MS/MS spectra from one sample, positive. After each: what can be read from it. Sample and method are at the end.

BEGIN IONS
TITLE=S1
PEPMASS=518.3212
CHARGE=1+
460.2504 4
459.2496 42 C21H41NaO7P+ loss of C3H9N
334.3801 2
313.2734 5 C19H37O3+
275.1489 2
215.8936 2
146.9812 17 C2H5NaO4P+
104.1070 100 C5H14NO+
95.0855 3 C7H11+
86.0965 16 C5H12N+
END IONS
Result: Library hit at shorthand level: LPC 16:0 | C24H50NO7P | [M+Na]+. Compound class: lysophosphatidylcholine. It comes off at 375 s.

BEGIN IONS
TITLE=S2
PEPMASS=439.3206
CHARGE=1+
393.3151 57
233.1538 100
219.1389 49
189.1642 40 C14H21+
187.1481 100 C14H19+
173.1325 99 C13H17+
161.1327 49 C12H17+
145.1012 44 C11H13+
119.0855 44 C9H11+
95.0857 60 C7H11+
END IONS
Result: Level 3: related to the [M+H-H2O]+ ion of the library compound, CC(=CCCC(C)C1CCC2(C)C3=CCC4C(C)(C)C(=O)CCC4(C)C3CCC12C)C(=O)O, with +O -CH2 (+1.9793 Da). Ion formula C29H43O3+. The link is tentative. It comes off at 372 s.

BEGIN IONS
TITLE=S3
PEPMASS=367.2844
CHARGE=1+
349.2736 100 C22H37O3+ loss of H2O
331.2621 48 C22H35O2+ loss of 2 H2O
303.2674 20 C21H35O+ loss of CH2O2 + H2O
293.2095 10
251.2003 8 C16H27O2+
179.1433 35 C12H19O+
133.1013 10 C10H13+
121.1009 8 C9H13+
95.0854 22 C7H11+
81.0700 20 C6H9+
END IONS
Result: Ion C22H39O4+, likely [M+H]+ of C22H38O4; structure open. Confidence 0.91. It comes off at 381 s.

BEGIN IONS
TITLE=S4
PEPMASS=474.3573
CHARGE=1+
457.3318 83 C29H45O4+ loss of NH3
439.3195 27 C29H43O3+ loss of H2O + NH3
411.3254 51 C28H43O2+ loss of CH5NO2
393.3163 50 C28H41O+ loss of CH7NO3
193.1585 24 C13H21O+
189.1640 26 C14H21+
177.1636 46 C13H21+
175.1482 27 C13H19+
149.0962 100 C10H13O+
95.0853 24 C7H11+
END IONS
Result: Composition C29H48NO4+; not identified further. Confidence 1.00. It comes off at 379 s.

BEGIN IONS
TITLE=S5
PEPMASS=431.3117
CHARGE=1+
413.3006 20 C22H41N2O5+ loss of H2O
395.2908 17 C22H39N2O4+ loss of 2 H2O
326.2688 20 C19H36NO3+
298.2740 27 C18H36NO2+
280.2632 17 C18H34NO+
145.0608 100 C5H9N2O3+
116.0342 16 C4H6NO3+
106.0499 43 C3H8NO3+
90.9767 17
60.0449 13 C2H6NO+
END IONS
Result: Ion C22H43N2O6+, likely [M+H]+ of C22H42N2O6; structure open. Likely class: Carboxylic acids and derivatives. Confidence 1.00. It comes off at 375 s.
Candidates for C22H42N2O6 [M+H]+, with the chance of each: N-3-hydroxy-13-methyl-hexadecanoyl glycyl-serine, CC(C)CCCCCCCCCCCC(O)CC(=O)NCC(=O)NC(CO)C(=O)O (0.30); CCCCCCCCCCCCCCC(O)CC(=O)NCC(=O)NC(CO)C(=O)O (in silico) (0.03); CCCC(C)CCCCCCCCCC(O)CC(=O)NCC(=O)NC(CO)C(=O)O (0.03); other (0.64)

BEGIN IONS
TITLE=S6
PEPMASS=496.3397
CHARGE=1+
496.3414 15 precursor
478.3293 6 C24H49NO6P+ loss of H2O
313.2724 2
185.0769 3
184.0734 100 C5H15NO4P+
125.0000 6 C2H6O4P+
105.1104 2
104.1070 92 C5H14NO+
86.0966 19 C5H12N+
60.0812 5 C3H10N+
END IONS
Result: Level 3: LPC 16:0 | C24H50NO7P | [M+H]+. Branching and the place of the chain on the backbone are not determined. It comes off at 374 s.

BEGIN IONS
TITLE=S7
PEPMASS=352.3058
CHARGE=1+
335.2794 31 C18H39O5+ loss of NH3
195.1229 28 C8H19O5+
177.1124 8
133.0859 41
123.0441 8
107.0703 7 C4H11O3+
89.0598 100
85.1013 31 C6H13+
71.0858 27 C5H11+
57.0704 24 C4H9+
END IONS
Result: Ion C18H42NO5+, likely [M+NH4]+ of C18H38O5; structure open. Likely class: Organooxygen compounds. Confidence 0.96. It comes off at 378 s.
Candidates for C18H38O5 [M+NH4]+, with the chance of each: 2-[2-[2-(2-decoxyethoxy)ethoxy]ethoxy]ethanol, CCCCCCCCCCOCCOCCOCCOCCO (0.37); 2-[2-[2-[2-(8-methylnonoxy)ethoxy]ethoxy]ethoxy]ethanol, CC(C)CCCCCCCOCCOCCOCCOCCO (0.05); other (0.58)

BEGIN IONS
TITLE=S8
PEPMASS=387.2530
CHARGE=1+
387.2525 18 precursor
327.1830 6
326.1795 17
203.1063 9 C13H15O2+
165.0911 25 C10H13O2+
137.0599 100 C8H9O2+
126.0222 15
105.0699 24 C8H9+
85.0286 10 C4H5O2+
81.0699 9 C6H9+
END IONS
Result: Composition C24H35O4+; not identified further. Confidence 0.94. It comes off at 373 s.
